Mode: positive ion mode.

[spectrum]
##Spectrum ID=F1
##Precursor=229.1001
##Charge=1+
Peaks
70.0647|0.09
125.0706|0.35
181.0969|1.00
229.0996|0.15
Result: C10H17N2O2S+; most likely C10H16N2O2S as [M+H]+. No structure assigned. RT 2.3 min.
Peak assignments: 229.0996 C10H17N2O2S+ (precursor); 181.0969 C9H13N2O2+ loss of CH4S; 125.0706 C6H9N2O+ loss of C4H8OS; 70.0647 C4H8N+ loss of C6H9NO2S
Ranked candidates for C10H16N2O2S [M+H]+: cyclo(methionylpropyl), CSCCC1NC(=O)C2CCCN2C1=O (36%); something else (64%)

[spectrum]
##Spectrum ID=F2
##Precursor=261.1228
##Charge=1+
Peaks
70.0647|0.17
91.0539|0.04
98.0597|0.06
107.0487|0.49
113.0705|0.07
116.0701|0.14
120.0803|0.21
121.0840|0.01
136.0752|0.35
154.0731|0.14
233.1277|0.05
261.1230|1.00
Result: [M+H]+ of C14H16N2O3. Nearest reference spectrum cyclo(tyrosyl-prolyl), O=C1C(Cc2ccc(O)cc2)NC(=O)C2CCCN12; the fit is partial, so an isomer is as likely. Compound class: Organic acids and derivatives / Carboxylic acids and derivatives. RT 1.8 min.
Peak assignments: 261.1230 C14H17N2O3+ (precursor); 233.1277 C13H17N2O2+ loss of CO; 136.0752 C8H10NO+ loss of C6H7NO2; 113.0705 C5H9N2O+ loss of C9H8O2; 107.0487 C7H7O+ loss of C7H10N2O2; 98.0597 C5H8NO+ loss of C9H9NO2; 70.0647 C4H8N+ loss of C10H9NO3

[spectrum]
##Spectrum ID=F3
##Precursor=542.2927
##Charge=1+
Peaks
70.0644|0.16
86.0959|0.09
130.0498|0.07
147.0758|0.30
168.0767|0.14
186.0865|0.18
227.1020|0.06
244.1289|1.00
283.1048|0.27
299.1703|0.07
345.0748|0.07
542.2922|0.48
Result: C23H40N7O8+; most likely C23H39N7O8 as [M+H]+. No structure assigned. Class: Polypeptides. RT 1.6 min.
Peak assignments: 542.2922 C23H40N7O8+ (precursor); 345.0748 C10H13N6O8+ loss of C13H27N; 186.0865 C7H12N3O3+; 168.0767 C7H10N3O2+; 147.0758 C5H11N2O3+; 130.0498 C5H8NO3+; 86.0959 C5H12N+; 70.0644 C4H8N+
Ranked candidates for C23H39N7O8 [M+H]+: CC(C)CC(NC(=O)CNC(=O)C(N)CCC(N)=O)C(=O)N1CCCC1C(=O)NC(CCC(N)=O)C(=O)O (in silico) (10%); CCC(C)C(NC(=O)CNC(=O)C(N)CCC(N)=O)C(=O)N1CCCC1C(=O)NC(CCC(N)=O)C(=O)O (in silico) (3%); something else (87%)

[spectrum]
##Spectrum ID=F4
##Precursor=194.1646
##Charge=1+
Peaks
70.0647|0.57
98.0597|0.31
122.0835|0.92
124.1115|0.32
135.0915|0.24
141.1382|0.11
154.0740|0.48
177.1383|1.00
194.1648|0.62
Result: C11H20N3+; most likely C11H19N3 as [M+H]+. No structure assigned. RT 1.2 min.
Peak assignments: 194.1648 C11H20N3+ (precursor); 177.1383 C11H17N2+ loss of NH3; 141.1382 C8H17N2+ loss of C3H3N; 135.0915 C8H11N2+ loss of C3H9N; 124.1115 C8H14N+ loss of C3H6N2; 70.0647 C4H8N+ loss of C7H12N2

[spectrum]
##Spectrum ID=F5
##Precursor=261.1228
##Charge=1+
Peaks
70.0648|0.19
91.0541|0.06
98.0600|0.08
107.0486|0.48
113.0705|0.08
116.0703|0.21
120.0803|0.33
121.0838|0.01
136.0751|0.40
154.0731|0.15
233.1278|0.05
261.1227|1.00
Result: C14H16N2O3, [M+H]+: cyclo(tyrosyl-prolyl) or an isomer (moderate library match). c1(O)ccc(CC2NC(=O)C3CCCN3C2=O)cc1. Class: Carboxylic acids and derivatives. RT 1.5 min.
Peak assignments: 261.1227 C14H17N2O3+ (precursor); 233.1278 C13H17N2O2+ loss of CO; 136.0751 C8H10NO+ loss of C6H7NO2; 113.0705 C5H9N2O+ loss of C9H8O2; 107.0486 C7H7O+ loss of C7H10N2O2; 98.0600 C5H8NO+ loss of C9H9NO2; 70.0648 C4H8N+ loss of C10H9NO3

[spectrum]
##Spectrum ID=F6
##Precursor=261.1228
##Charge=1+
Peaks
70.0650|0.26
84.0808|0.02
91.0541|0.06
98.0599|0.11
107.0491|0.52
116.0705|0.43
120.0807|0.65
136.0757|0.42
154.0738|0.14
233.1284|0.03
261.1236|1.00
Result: [M+H]+ of C14H16N2O3: cyclo(tyrosyl-prolyl), O=C1NC(Cc2ccc(O)cc2)C(=O)N2CCCC12, or an isomer much like it. Class: Carboxylic acids and derivatives. RT 2.0 min.
Peak assignments: 261.1236 C14H17N2O3+ (precursor); 233.1284 C13H17N2O2+ loss of CO; 136.0757 C8H10NO+ loss of C6H7NO2; 120.0807 C8H10N+ loss of C6H7NO3; 116.0705 C5H10NO2+ loss of C9H7NO; 107.0491 C7H7O+ loss of C7H10N2O2; 98.0599 C5H8NO+ loss of C9H9NO2; 91.0541 C7H7+ loss of C7H10N2O3; 70.0650 C4H8N+ loss of C10H9NO3
Ranked candidates for C14H16N2O3 [M+H]+: cyclo(tyrosyl-prolyl), O=C1NC(Cc2ccc(O)cc2)C(=O)N2CCCC12 (96%); something else (4%)

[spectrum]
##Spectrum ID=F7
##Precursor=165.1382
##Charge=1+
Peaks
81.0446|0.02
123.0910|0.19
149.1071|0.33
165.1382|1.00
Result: C10H17N2+; most likely C10H16N2 as [M+H]+. No structure assigned. RT 1.2 min.
Peak assignments: 165.1382 C10H17N2+ (precursor); 149.1071 C9H13N2+ loss of CH4; 123.0910 C7H11N2+ loss of C3H6; 81.0446 C4H5N2+ loss of C6H12
Ranked candidates for C10H16N2 [M+H]+: CC(C)c1cnc2n1CCCC2 (7%); 3-propan-2-yl-4,5,6,7-tetrahydro-1H-indazole, CC(C)c1n[nH]c2c1CCCC2 (5%); 2,5-Diisopropyl-pyrazine, CC(C)c1cnc(C(C)C)cn1 (3%); something else (85%)

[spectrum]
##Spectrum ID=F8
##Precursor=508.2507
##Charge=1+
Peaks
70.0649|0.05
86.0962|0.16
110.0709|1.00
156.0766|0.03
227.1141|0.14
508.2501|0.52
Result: The ion is C22H34N7O7+. Class: Polypeptides. RT 2.1 min.
Peak assignments: 508.2501 C22H34N7O7+ (precursor); 110.0709 C5H8N3+; 86.0962 C5H12N+; 70.0649 C4H8N+

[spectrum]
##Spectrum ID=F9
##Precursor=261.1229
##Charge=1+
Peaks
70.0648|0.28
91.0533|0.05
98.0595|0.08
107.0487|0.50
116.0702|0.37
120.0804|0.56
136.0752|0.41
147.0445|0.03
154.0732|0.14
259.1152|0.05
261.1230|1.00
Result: [M+H]+ of C14H16N2O3: cyclo(tyrosyl-prolyl), O=C1NC(Cc2ccc(O)cc2)C(=O)N2CCCC12, or an isomer much like it. Class: Carboxylic acids and derivatives. RT 1.0 min.
Peak assignments: 261.1230 C14H17N2O3+ (precursor); 147.0445 C9H7O2+ loss of C5H10N2O; 136.0752 C8H10NO+ loss of C6H7NO2; 120.0804 C8H10N+ loss of C6H7NO3; 116.0702 C5H10NO2+ loss of C9H7NO; 107.0487 C7H7O+ loss of C7H10N2O2; 98.0595 C5H8NO+ loss of C9H9NO2; 91.0533 C7H7+ loss of C7H10N2O3; 70.0648 C4H8N+ loss of C10H9NO3
Ranked candidates for C14H16N2O3 [M+H]+: cyclo(tyrosyl-prolyl), O=C1NC(Cc2ccc(O)cc2)C(=O)N2CCCC12 (96%); something else (4%)

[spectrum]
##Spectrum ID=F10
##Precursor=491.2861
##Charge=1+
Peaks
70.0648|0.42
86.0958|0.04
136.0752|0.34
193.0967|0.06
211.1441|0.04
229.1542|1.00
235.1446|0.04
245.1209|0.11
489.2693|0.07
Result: C25H39N4O6+; most likely C25H38N4O6 as [M+H]+. No structure assigned. RT 3.2 min.
Peak assignments: 229.1542 C11H21N2O3+; 193.0967 C10H13N2O2+; 136.0752 C8H10NO+; 86.0958 C5H12N+; 70.0648 C4H8N+
Ranked candidates for C25H38N4O6 [M+H]+: tyrosyl-l-valyl-l-prolyl-l-leucine, CC(C)CC(NC(=O)C1CCCN1C(=O)C(NC(=O)C(N)Cc1ccc(O)cc1)C(C)C)C(=O)O (45%); CCC(C)C(NC(=O)C1CCCN1C(=O)C(NC(=O)C(N)Cc1ccc(O)cc1)C(C)C)C(=O)O (in silico) (4%); something else (51%)

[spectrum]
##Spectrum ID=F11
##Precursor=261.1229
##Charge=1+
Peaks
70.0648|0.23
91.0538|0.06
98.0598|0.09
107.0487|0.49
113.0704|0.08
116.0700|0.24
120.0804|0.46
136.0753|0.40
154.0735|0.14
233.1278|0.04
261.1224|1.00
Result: Tentative: cyclo(tyrosyl-prolyl) (C14H16N2O3, [M+H]+), C1CCC2C(=O)NC(Cc3ccc(O)cc3)C(=O)N12, or a close isomer. Compound class: Organic acids and derivatives > Carboxylic acids and derivatives. RT 1.3 min.
Peak assignments: 261.1224 C14H17N2O3+ (precursor); 233.1278 C13H17N2O2+ loss of CO; 136.0753 C8H10NO+ loss of C6H7NO2; 113.0704 C5H9N2O+ loss of C9H8O2; 107.0487 C7H7O+ loss of C7H10N2O2; 98.0598 C5H8NO+ loss of C9H9NO2; 70.0648 C4H8N+ loss of C10H9NO3

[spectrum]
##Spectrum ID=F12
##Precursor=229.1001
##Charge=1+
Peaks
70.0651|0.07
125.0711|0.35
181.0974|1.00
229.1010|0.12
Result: C10H17N2O2S+; most likely C10H16N2O2S as [M+H]+. No structure assigned. RT 2.3 min.
Peak assignments: 229.1010 C10H17N2O2S+ (precursor); 181.0974 C9H13N2O2+ loss of CH4S; 125.0711 C6H9N2O+ loss of C4H8OS; 70.0651 C4H8N+ loss of C6H9NO2S
Ranked candidates for C10H16N2O2S [M+H]+: cyclo(methionylpropyl), CSCCC1NC(=O)C2CCCN2C1=O (36%); something else (64%)

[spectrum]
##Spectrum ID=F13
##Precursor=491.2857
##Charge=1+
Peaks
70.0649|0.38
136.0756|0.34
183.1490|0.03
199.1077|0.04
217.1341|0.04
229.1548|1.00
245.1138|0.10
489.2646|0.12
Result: C25H39N4O6+; most likely C25H38N4O6 as [M+H]+. No structure assigned. RT 3.2 min.
Peak assignments: 245.1138 C10H17N2O5+; 229.1548 C11H21N2O3+; 199.1077 C9H15N2O3+; 136.0756 C8H10NO+; 70.0649 C4H8N+
Ranked candidates for C25H38N4O6 [M+H]+: tyrosyl-l-valyl-l-prolyl-l-leucine, CC(C)CC(NC(=O)C1CCCN1C(=O)C(NC(=O)C(N)Cc1ccc(O)cc1)C(C)C)C(=O)O (45%); CCC(C)C(NC(=O)C1CCCN1C(=O)C(NC(=O)C(N)Cc1ccc(O)cc1)C(C)C)C(=O)O (in silico) (4%); something else (51%)

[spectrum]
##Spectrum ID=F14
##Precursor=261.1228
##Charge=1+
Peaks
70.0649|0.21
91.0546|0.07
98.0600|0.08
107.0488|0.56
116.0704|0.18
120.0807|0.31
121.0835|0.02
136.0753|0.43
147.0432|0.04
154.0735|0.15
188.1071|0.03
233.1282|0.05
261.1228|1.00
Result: Level 3: C14H16N2O3 | [M+H]+ | cyclo(tyrosyl-prolyl) or isomer | O=C1NC(Cc2ccc(O)cc2)C(=O)N2CCCC12. Belongs to Carboxylic acids and derivatives. RT 1.6 min.
Peak assignments: 261.1228 C14H17N2O3+ (precursor); 233.1282 C13H17N2O2+ loss of CO; 188.1071 C12H14NO+ loss of C2H3NO2; 147.0432 C9H7O2+ loss of C5H10N2O; 136.0753 C8H10NO+ loss of C6H7NO2; 107.0488 C7H7O+ loss of C7H10N2O2; 98.0600 C5H8NO+ loss of C9H9NO2; 70.0649 C4H8N+ loss of C10H9NO3

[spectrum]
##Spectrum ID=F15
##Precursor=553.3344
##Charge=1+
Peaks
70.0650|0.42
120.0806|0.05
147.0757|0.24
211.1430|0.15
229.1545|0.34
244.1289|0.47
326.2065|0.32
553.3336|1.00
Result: C26H45N6O7+; most likely C26H44N6O7 as [M+H]+. No structure assigned. RT 3.3 min.
Peak assignments: 553.3336 C26H45N6O7+ (precursor); 244.1289 C10H18N3O4+; 229.1545 C11H21N2O3+; 211.1430 C11H19N2O2+; 147.0757 C5H11N2O3+; 120.0806 C8H10N+; 70.0650 C4H8N+
Ranked candidates for C26H44N6O7 [M+H]+: CC(C)CC(N)C(=O)N1CCCC1C(=O)NC(C(=O)N1CCCC1C(=O)NC(CCC(N)=O)C(=O)O)C(C)C (30%); something else (70%)

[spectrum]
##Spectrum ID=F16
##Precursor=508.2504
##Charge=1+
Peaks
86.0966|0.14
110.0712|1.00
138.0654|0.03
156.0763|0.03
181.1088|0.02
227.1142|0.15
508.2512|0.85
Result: The ion is C22H34N7O7+. Class: Polypeptides. RT 2.2 min.
Peak assignments: 508.2512 C22H34N7O7+ (precursor); 110.0712 C5H8N3+; 86.0966 C5H12N+

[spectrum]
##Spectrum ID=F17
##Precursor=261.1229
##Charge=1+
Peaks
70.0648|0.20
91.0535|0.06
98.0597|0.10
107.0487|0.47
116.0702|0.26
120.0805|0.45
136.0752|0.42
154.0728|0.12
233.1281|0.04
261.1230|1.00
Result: Tentative: cyclo(tyrosyl-prolyl) (C14H16N2O3, [M+H]+), O=C1NC(Cc2ccc(O)cc2)C(=O)N2CCCC12, or a close isomer. Belongs to Organic acids and derivatives / Carboxylic acids and derivatives. RT 1.3 min.
Peak assignments: 261.1230 C14H17N2O3+ (precursor); 233.1281 C13H17N2O2+ loss of CO; 136.0752 C8H10NO+ loss of C6H7NO2; 107.0487 C7H7O+ loss of C7H10N2O2; 98.0597 C5H8NO+ loss of C9H9NO2; 70.0648 C4H8N+ loss of C10H9NO3

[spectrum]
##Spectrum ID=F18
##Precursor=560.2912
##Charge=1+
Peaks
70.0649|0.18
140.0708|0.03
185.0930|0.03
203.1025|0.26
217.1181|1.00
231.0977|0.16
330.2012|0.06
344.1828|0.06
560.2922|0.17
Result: C24H42N5O10+; most likely C24H41N5O10 as [M+H]+. No structure assigned. Class: Polypeptides. RT 3.2 min.
Peak assignments: 560.2922 C24H42N5O10+ (precursor); 344.1828 C15H26N3O6+; 231.0977 C9H15N2O5+; 217.1181 C9H17N2O4+; 203.1025 C8H15N2O4+; 70.0649 C4H8N+
Ranked candidates for C24H41N5O10 [M+H]+: CCC(C)C(NC(=O)C(CCC(=O)O)NC(=O)C(N)C(C)O)C(=O)N1CCCC1C(=O)NC(C(=O)O)C(C)O (in silico) (12%); CC(C)CC(NC(=O)C(CCC(=O)O)NC(=O)C(N)C(C)O)C(=O)N1CCCC1C(=O)NC(C(=O)O)C(C)O (in silico) (7%); something else (81%)

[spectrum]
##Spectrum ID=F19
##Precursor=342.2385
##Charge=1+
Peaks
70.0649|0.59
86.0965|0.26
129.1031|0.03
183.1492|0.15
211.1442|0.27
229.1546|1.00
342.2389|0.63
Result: [M+H]+ of diprotin A (C17H31N3O4); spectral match. CCC(C)C(N)C(=O)N1CCCC1C(=O)NC(C(=O)O)C(C)CC Regioisomers cannot be ruled out by MS2. (Carboxylic acids and derivatives). RT 3.4 min.
Peak assignments: 342.2389 C17H32N3O4+ (precursor); 229.1546 C11H21N2O3+ loss of C6H11NO; 211.1442 C11H19N2O2+ loss of C6H13NO2; 183.1492 C10H19N2O+ loss of C7H13NO3; 86.0965 C5H12N+; 70.0649 C4H8N+

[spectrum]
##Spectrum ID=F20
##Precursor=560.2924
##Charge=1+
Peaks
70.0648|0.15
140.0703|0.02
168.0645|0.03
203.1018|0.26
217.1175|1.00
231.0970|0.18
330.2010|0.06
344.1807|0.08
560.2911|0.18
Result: C24H42N5O10+; most likely C24H41N5O10 as [M+H]+. No structure assigned. Class: Polypeptides. RT 3.2 min.
Peak assignments: 560.2911 C24H42N5O10+ (precursor); 231.0970 C9H15N2O5+; 217.1175 C9H17N2O4+; 203.1018 C8H15N2O4+; 70.0648 C4H8N+
Ranked candidates for C24H41N5O10 [M+H]+: CCC(C)C(NC(=O)C(CCC(=O)O)NC(=O)C(N)C(C)O)C(=O)N1CCCC1C(=O)NC(C(=O)O)C(C)O (in silico) (12%); CC(C)CC(NC(=O)C(CCC(=O)O)NC(=O)C(N)C(C)O)C(=O)N1CCCC1C(=O)NC(C(=O)O)C(C)O (in silico) (7%); something else (81%)

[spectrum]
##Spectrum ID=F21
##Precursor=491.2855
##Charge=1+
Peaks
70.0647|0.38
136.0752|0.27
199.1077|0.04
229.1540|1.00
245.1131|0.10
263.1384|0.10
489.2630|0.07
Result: C25H39N4O6+; most likely C25H38N4O6 as [M+H]+. No structure assigned. RT 3.3 min.
Peak assignments: 263.1384 C14H19N2O3+; 245.1131 C10H17N2O5+; 229.1540 C11H21N2O3+; 199.1077 C9H15N2O3+; 136.0752 C8H10NO+; 70.0647 C4H8N+
Ranked candidates for C25H38N4O6 [M+H]+: tyrosyl-l-valyl-l-prolyl-l-leucine, CC(C)CC(NC(=O)C1CCCN1C(=O)C(NC(=O)C(N)Cc1ccc(O)cc1)C(C)C)C(=O)O (45%); CCC(C)C(NC(=O)C1CCCN1C(=O)C(NC(=O)C(N)Cc1ccc(O)cc1)C(C)C)C(=O)O (in silico) (4%); something else (51%)

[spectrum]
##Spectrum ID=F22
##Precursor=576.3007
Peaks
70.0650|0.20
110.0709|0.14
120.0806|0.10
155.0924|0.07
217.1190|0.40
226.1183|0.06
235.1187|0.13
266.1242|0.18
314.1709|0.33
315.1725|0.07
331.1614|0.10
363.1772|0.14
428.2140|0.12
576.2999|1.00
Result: No confident match or formula. RT 2.2 min.

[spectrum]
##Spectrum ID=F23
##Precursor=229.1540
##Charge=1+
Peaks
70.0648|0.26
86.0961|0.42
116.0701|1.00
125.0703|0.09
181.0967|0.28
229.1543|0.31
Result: C11H21N2O3+; most likely C11H20N2O3 as [M+H]+. No structure assigned. Class: Carboxylic acids and derivatives. RT 1.1 min.
Peak assignments: 229.1543 C11H21N2O3+ (precursor); 181.0967 C9H13N2O2+ loss of C2H8O; 125.0703 C6H9N2O+ loss of C5H12O2; 116.0701 C5H10NO2+ loss of C6H11NO; 86.0961 C5H12N+ loss of C6H9NO3; 70.0648 C4H8N+ loss of C7H13NO3
Ranked candidates for C11H20N2O3 [M+H]+: H-Ile-Pro-OH, CCC(C)C(N)C(=O)N1CCCC1C(=O)O (28%); Leucylproline, CC(C)CC(N)C(=O)N1CCCC1C(=O)O (11%); something else (61%)

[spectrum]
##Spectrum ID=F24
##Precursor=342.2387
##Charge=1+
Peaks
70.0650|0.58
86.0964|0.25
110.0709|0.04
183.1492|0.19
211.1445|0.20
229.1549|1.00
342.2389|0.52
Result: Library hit: diprotin A; C17H31N3O4; [M+H]+; CCC(C)C(N)C(=O)N1CCCC1C(=O)NC(C(=O)O)C(C)CC. Isomers are not excluded. Compound class: Carboxylic acids and derivatives. RT 3.4 min.
Peak assignments: 342.2389 C17H32N3O4+ (precursor); 229.1549 C11H21N2O3+ loss of C6H11NO; 211.1445 C11H19N2O2+ loss of C6H13NO2; 183.1492 C10H19N2O+ loss of C7H13NO3; 86.0964 C5H12N+; 70.0650 C4H8N+

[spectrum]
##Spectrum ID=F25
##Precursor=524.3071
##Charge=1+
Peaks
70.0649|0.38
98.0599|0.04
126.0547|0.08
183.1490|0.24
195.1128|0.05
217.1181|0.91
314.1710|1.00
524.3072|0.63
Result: C25H42N5O7+; most likely C25H41N5O7 as [M+H]+. No structure assigned. Class: Polypeptides. RT 3.0 min.
Peak assignments: 524.3072 C25H42N5O7+ (precursor); 314.1710 C14H24N3O5+; 217.1181 C9H17N2O4+; 195.1128 C10H15N2O2+; 183.1490 C10H19N2O+; 126.0547 C6H8NO2+; 98.0599 C5H8NO+; 70.0649 C4H8N+
Ranked candidates for C25H41N5O7 [M+H]+: CCC(C)C(NC(=O)C1CCCN1)C(=O)N1CCCC1C(=O)N1CCCC1C(=O)NC(C(=O)O)C(C)O (in silico) (16%); CC(C)CC(NC(=O)C1CCCN1)C(=O)N1CCCC1C(=O)N1CCCC1C(=O)NC(C(=O)O)C(C)O (in silico) (8%); something else (76%)

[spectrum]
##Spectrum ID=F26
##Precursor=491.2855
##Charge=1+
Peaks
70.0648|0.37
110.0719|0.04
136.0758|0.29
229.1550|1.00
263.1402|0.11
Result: The ion is C25H39N4O6+. RT 3.1 min.
Peak assignments: 229.1550 C11H21N2O3+; 136.0758 C8H10NO+; 110.0719 C5H8N3+; 70.0648 C4H8N+

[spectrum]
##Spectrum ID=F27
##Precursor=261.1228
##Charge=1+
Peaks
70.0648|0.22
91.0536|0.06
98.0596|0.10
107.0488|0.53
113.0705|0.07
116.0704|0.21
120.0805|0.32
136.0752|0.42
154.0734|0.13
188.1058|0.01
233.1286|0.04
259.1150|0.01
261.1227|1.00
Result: Tentative: cyclo(tyrosyl-prolyl) (C14H16N2O3, [M+H]+), O=C1NC(Cc2ccc(O)cc2)C(=O)N2CCCC12, or a close isomer. (Organic acids and derivatives > Carboxylic acids and derivatives). RT 1.6 min.
Peak assignments: 261.1227 C14H17N2O3+ (precursor); 233.1286 C13H17N2O2+ loss of CO; 188.1058 C12H14NO+ loss of C2H3NO2; 136.0752 C8H10NO+ loss of C6H7NO2; 113.0705 C5H9N2O+ loss of C9H8O2; 107.0488 C7H7O+ loss of C7H10N2O2; 98.0596 C5H8NO+ loss of C9H9NO2; 70.0648 C4H8N+ loss of C10H9NO3

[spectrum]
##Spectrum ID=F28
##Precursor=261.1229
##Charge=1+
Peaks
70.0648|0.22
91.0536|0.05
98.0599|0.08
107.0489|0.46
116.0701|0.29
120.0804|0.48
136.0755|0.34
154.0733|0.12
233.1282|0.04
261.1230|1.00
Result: [M+H]+ of C14H16N2O3: cyclo(tyrosyl-prolyl), O=C1NC(Cc2ccc(O)cc2)C(=O)N2CCCC12, or an isomer much like it. Class: Carboxylic acids and derivatives. RT 1.1 min.
Peak assignments: 261.1230 C14H17N2O3+ (precursor); 233.1282 C13H17N2O2+ loss of CO; 136.0755 C8H10NO+ loss of C6H7NO2; 120.0804 C8H10N+ loss of C6H7NO3; 116.0701 C5H10NO2+ loss of C9H7NO; 107.0489 C7H7O+ loss of C7H10N2O2; 98.0599 C5H8NO+ loss of C9H9NO2; 91.0536 C7H7+ loss of C7H10N2O3; 70.0648 C4H8N+ loss of C10H9NO3
Ranked candidates for C14H16N2O3 [M+H]+: cyclo(tyrosyl-prolyl), O=C1NC(Cc2ccc(O)cc2)C(=O)N2CCCC12 (97%); something else (3%)

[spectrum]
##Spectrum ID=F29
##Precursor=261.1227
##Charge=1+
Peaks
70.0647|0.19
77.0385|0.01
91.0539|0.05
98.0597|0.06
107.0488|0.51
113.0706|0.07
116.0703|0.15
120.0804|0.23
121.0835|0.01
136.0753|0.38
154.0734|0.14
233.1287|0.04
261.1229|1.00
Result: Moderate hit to cyclo(tyrosyl-prolyl), O=C1NC(Cc2ccc(O)cc2)C(=O)N2CCCC12; C14H16N2O3 as [M+H]+. The formula is firmer than the structure. Belongs to Organic acids and derivatives > Carboxylic acids and derivatives. RT 1.8 min.
Peak assignments: 261.1229 C14H17N2O3+ (precursor); 233.1287 C13H17N2O2+ loss of CO; 136.0753 C8H10NO+ loss of C6H7NO2; 113.0706 C5H9N2O+ loss of C9H8O2; 107.0488 C7H7O+ loss of C7H10N2O2; 98.0597 C5H8NO+ loss of C9H9NO2; 70.0647 C4H8N+ loss of C10H9NO3

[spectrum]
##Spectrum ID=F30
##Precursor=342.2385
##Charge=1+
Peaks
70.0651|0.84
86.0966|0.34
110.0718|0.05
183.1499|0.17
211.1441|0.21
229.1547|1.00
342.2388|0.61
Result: [M+H]+ of diprotin A (C17H31N3O4); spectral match. CCC(C)C(N)C(=O)N1CCCC1C(=O)NC(C(=O)O)C(C)CC Isomers are not excluded. (Carboxylic acids and derivatives). RT 3.4 min.
Peak assignments: 342.2388 C17H32N3O4+ (precursor); 229.1547 C11H21N2O3+ loss of C6H11NO; 211.1441 C11H19N2O2+ loss of C6H13NO2; 183.1499 C10H19N2O+ loss of C7H13NO3; 86.0966 C5H12N+; 70.0651 C4H8N+

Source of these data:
Organism: Burkholderia cenocepacia
Mass spectrometer: impact II
Treatment: vehicle (DMSO)
Medium: LB
Extract: C18 solid-phase extraction
Strain: K56-2
Time: 48 h
Dataset: Burkholderia trimethoprim SCFM2vsLB
